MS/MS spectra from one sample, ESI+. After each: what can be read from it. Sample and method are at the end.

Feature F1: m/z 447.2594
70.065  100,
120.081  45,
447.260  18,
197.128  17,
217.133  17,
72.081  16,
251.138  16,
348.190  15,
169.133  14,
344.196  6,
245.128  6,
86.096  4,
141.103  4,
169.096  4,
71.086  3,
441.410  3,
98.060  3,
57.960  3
C23H35N4O5+; most likely C23H34N4O5 as [M+H]+. No structure assigned. Retention time: 4.4 min.
Peaks: 70.065 C4H8N+ | 72.081 C4H10N+ | 120.081 C8H10N+ | 169.133 C9H17N2O+ | 197.128 C10H17N2O2+ | 217.133 C13H17N2O+ | 245.128 C14H17N2O2+ | 251.138 C13H19N2O3+ (C10H16N2O2 lost) | 344.196 C19H26N3O3+ (C4H9NO2 lost) | 348.190 C18H26N3O4+ (C5H9NO lost) | 447.260 C23H35N4O5+ precursor

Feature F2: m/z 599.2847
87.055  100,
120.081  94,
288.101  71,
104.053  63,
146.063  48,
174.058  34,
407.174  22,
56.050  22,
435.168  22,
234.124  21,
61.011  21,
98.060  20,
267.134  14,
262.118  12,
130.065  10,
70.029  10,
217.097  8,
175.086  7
C26H43N6O8S+; most likely C26H39N5O8S as [M+NH4]+. No structure assigned. Retention time: 4.6 min.
Peaks: 56.050 C3H6N+ | 61.011 C2H5S+ | 70.029 C3H4NO+ | 87.055 C3H7N2O+ | 98.060 C5H8NO+ | 104.053 C4H10NS+ | 120.081 C8H10N+ | 130.065 C9H8N+ | 146.063 C6H12NOS+ | 174.058 C7H12NO2S+ | 175.086 C10H11N2O+ | 217.097 C12H13N2O2+ | 234.124 C12H16N3O2+ | 262.118 C13H16N3O3+ | 267.134 C13H19N2O4+ | 435.168 C20H27N4O5S+ (C6H16N2O3 lost)

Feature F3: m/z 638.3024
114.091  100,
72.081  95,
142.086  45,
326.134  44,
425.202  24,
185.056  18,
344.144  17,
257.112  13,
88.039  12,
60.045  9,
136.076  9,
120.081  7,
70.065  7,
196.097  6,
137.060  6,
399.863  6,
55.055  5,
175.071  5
C29H44N5O11+; most likely C29H43N5O11 as [M+H]+. No structure assigned. Likely class: Carboxylic acids and derivatives. Retention time: 4.6 min.
Peaks: 55.055 C4H7+ | 60.045 C2H6NO+ | 70.065 C4H8N+ | 72.081 C4H10N+ | 88.039 C3H6NO2+ | 114.091 C6H12NO+ | 120.081 C8H10N+ | 136.076 C8H10NO+ | 137.060 C8H9O2+ | 142.086 C7H12NO2+ | 175.071 C6H11N2O4+ | 185.056 C7H9N2O4+ | 196.097 C10H14NO3+ | 257.112 C11H17N2O5+ | 326.134 C14H20N3O6+
Candidates for C29H43N5O11 [M+H]+, with the chance of each: COC(=O)C(Cc1ccc(O)cc1)NC(=O)C(NC(=O)C(CO)NC(=O)C(CC(=O)O)NC(=O)C(NC(C)=O)C(C)C)C(C)C (in silico): 22% | something else: 78%

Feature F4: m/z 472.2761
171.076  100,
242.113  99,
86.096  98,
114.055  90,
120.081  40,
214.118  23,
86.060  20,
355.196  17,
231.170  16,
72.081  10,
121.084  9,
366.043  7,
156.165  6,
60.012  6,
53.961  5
C21H38N5O7+; most likely C21H37N5O7 as [M+H]+. No structure assigned. Retention time: 4.4 min.
Peaks: 72.081 C4H10N+ | 86.060 C4H8NO+ | 86.096 C5H12N+ | 114.055 C5H8NO2+ | 120.081 C8H10N+ | 171.076 C7H11N2O3+ | 214.118 C9H16N3O3+ | 231.170 C11H23N2O3+ | 242.113 C10H16N3O4+ | 355.196 C16H27N4O5+ (C5H11NO2 lost)

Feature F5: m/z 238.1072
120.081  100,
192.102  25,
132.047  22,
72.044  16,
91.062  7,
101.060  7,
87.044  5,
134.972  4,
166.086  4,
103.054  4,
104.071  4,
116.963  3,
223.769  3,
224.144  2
C12H16NO4+; most likely C12H15NO4 as [M+H]+. No structure assigned. Likely class: Carboxylic acids and derivatives. Retention time: 4.4 min.
Peaks: 72.044 C3H6NO+ (C9H10O3 lost) | 87.044 C4H7O2+ (C8H9NO2 lost) | 101.060 C5H9O2+ (C7H7NO2 lost) | 120.081 C8H10N+ (C4H6O4 lost) | 166.086 C9H12NO2+ (C3H4O2 lost) | 192.102 C11H14NO2+ (CH2O2 lost)
Candidates for C12H15NO4 [M+H]+, with the chance of each: N-lactoyl-phenylalanine, CC(O)C(=O)NC(Cc1ccccc1)C(=O)O: 27% | something else: 73%

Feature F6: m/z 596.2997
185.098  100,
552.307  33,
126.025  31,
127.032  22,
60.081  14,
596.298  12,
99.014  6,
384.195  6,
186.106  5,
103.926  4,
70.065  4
Unknown. Retention time: 4.6 min.

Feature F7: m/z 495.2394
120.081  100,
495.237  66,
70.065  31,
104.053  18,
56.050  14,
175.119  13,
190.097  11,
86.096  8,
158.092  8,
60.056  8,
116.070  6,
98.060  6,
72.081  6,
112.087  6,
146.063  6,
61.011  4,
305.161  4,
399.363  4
C22H35N6O5S+; most likely C22H34N6O5S as [M+H]+. No structure assigned. Retention time: 4.1 min.
Peaks: 56.050 C3H6N+ | 61.011 C2H5S+ | 70.065 C4H8N+ | 72.081 C4H10N+ | 86.096 C5H12N+ | 98.060 C5H8NO+ | 104.053 C4H10NS+ | 112.087 C5H10N3+ | 116.070 C5H10NO2+ | 120.081 C8H10N+ | 146.063 C6H12NOS+ | 158.092 C6H12N3O2+ | 175.119 C6H15N4O2+ | 190.097 C10H12N3O+ | 305.161 C15H21N4O3+ (C7H14N2O2S lost) | 495.237 C22H35N6O5S+ precursor
Candidates for C22H34N6O5S [M+H]+, with the chance of each: CSCCC(NC(C)=O)C(=O)NC(Cc1ccccc1)C(=O)NC(CCCNC(=N)N)C(=O)O (in silico): 17% | something else: 83%

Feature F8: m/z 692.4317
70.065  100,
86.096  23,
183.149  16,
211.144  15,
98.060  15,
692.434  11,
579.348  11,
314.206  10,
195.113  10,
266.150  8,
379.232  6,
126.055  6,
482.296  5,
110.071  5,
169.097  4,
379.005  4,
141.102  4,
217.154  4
C34H58N7O8+; most likely C34H57N7O8 as [M+H]+. No structure assigned. Likely class: Polypeptides. Retention time: 4.5 min.
Peaks: 70.065 C4H8N+ | 86.096 C5H12N+ | 98.060 C5H8NO+ | 110.071 C5H8N3+ | 126.055 C6H8NO2+ | 141.102 C7H13N2O+ | 169.097 C8H13N2O2+ | 183.149 C10H19N2O+ | 195.113 C10H15N2O2+ | 211.144 C11H19N2O2+ | 266.150 C13H20N3O3+ | 314.206 C15H28N3O4+ | 482.296 C23H40N5O6+ | 579.348 C28H47N6O7+ (C6H11NO lost) | 692.434 C34H58N7O8+ precursor

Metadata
Sample origin: Mus musculus
MS platform: Q Exactive
Genotype: wild type
Material: liver
Extract: 70% methanol
Data set: BAAT knockout mouse metabolome
Tags: Mouse, bile acid, BAAT
